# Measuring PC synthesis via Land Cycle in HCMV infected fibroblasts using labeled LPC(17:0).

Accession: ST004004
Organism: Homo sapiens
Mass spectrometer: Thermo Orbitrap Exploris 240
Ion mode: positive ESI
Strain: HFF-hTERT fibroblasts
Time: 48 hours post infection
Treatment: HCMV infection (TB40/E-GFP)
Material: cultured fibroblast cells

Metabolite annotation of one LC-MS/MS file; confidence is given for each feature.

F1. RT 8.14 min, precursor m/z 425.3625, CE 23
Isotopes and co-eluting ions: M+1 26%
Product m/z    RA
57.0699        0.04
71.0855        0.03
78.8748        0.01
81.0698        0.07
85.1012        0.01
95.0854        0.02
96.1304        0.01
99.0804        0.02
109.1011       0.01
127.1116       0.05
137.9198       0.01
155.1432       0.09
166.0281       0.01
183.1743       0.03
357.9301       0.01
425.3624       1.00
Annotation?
Ion formula C26H49O4+; adduct and structure open. May be an in-source fragment.

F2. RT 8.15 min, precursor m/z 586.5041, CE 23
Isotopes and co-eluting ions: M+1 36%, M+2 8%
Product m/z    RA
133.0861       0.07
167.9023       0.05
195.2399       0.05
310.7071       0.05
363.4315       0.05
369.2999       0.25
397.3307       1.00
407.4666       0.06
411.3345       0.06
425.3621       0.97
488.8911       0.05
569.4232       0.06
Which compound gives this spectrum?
Likely formula C34H64O6 ([M+NH4]+, ion C34H68NO6+). Likely class: Glycerolipids.

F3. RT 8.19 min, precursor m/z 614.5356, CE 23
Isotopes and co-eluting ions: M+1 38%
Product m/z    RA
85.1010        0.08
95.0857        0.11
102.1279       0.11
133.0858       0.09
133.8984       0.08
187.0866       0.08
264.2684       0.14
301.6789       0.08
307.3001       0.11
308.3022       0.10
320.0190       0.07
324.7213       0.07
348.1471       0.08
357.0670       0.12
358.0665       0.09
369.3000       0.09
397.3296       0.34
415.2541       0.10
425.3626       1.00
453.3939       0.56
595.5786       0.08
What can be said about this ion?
Fragment formulas: 453.3939 C28H53O4+, 425.3626 C26H49O4+, 264.2684 C18H34N+. Tentative composition C36H72NO6+.

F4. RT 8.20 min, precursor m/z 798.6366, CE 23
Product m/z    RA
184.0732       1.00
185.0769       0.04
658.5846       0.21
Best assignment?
Likely formula C46H88NO7P ([M+H]+, ion C46H89NO7P+).

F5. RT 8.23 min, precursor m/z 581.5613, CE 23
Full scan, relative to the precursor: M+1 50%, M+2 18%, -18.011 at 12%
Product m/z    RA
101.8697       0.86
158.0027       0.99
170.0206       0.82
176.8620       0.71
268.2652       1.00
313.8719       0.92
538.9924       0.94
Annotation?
Unknown.

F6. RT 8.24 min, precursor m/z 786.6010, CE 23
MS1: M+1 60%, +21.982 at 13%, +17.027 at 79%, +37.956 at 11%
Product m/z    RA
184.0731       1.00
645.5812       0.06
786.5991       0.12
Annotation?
Fragments: 645.5812 C42H77O4+, 184.0731 C5H15NO4P+. Ion formula C44H85NO8P+; adduct and structure open. Likely class: Glycerophospholipids.

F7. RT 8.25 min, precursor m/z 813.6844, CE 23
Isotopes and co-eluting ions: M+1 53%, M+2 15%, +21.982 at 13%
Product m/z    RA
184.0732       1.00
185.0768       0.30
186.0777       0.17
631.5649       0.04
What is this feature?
sphingomyelin; SM 42:2;O2; C47H93N2O6P; [M+H]+.

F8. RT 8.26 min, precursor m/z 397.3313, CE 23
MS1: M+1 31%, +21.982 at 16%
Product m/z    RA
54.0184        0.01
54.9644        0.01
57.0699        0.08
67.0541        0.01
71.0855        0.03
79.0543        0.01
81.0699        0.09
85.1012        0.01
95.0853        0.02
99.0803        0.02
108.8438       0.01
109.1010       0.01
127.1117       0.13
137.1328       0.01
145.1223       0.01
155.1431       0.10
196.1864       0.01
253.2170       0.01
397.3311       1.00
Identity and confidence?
Peaks explained: 155.1431 C10H19O+, 127.1117 C8H15O+, 81.0699 C6H9+, 57.0699 C4H9+. Ion formula C24H45O4+; adduct and structure open.

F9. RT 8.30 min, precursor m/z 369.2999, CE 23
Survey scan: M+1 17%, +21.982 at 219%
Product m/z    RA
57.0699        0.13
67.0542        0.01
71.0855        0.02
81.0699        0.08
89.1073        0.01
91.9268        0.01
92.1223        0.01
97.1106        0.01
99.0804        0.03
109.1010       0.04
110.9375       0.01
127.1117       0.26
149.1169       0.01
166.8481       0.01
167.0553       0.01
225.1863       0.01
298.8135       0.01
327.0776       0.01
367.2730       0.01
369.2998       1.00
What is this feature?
Peaks explained: 127.1117 C8H15O+, 57.0699 C4H9+. Ion formula C22H41O4+; adduct and structure open. May be an in-source fragment.

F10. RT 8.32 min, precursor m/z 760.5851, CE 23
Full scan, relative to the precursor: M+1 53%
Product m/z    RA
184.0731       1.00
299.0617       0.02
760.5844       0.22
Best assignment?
Lipid: PC 34:1 (C42H82NO8P, [M+H]+).

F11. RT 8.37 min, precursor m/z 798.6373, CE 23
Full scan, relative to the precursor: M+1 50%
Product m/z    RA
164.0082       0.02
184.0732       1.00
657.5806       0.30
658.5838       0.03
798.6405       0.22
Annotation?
Assigned ions: 657.5806 C43H77O4+, 184.0732 C5H15NO4P+. [M+H]+ of PC O-38:3, C46H88NO7P (rule-based lipid annotation).

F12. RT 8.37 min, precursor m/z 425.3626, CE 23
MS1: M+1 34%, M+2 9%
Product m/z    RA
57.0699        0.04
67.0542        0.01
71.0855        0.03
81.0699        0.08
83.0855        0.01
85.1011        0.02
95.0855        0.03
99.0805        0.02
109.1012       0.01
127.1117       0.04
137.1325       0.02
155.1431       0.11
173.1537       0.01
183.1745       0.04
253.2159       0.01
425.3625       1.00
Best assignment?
Assigned ions: 183.1745 C12H23O+, 155.1431 C10H19O+, 127.1117 C8H15O+, 95.0855 C7H11+, 81.0699 C6H9+, 57.0699 C4H9+. Ion formula C26H49O4+; adduct and structure open. May be an in-source fragment.
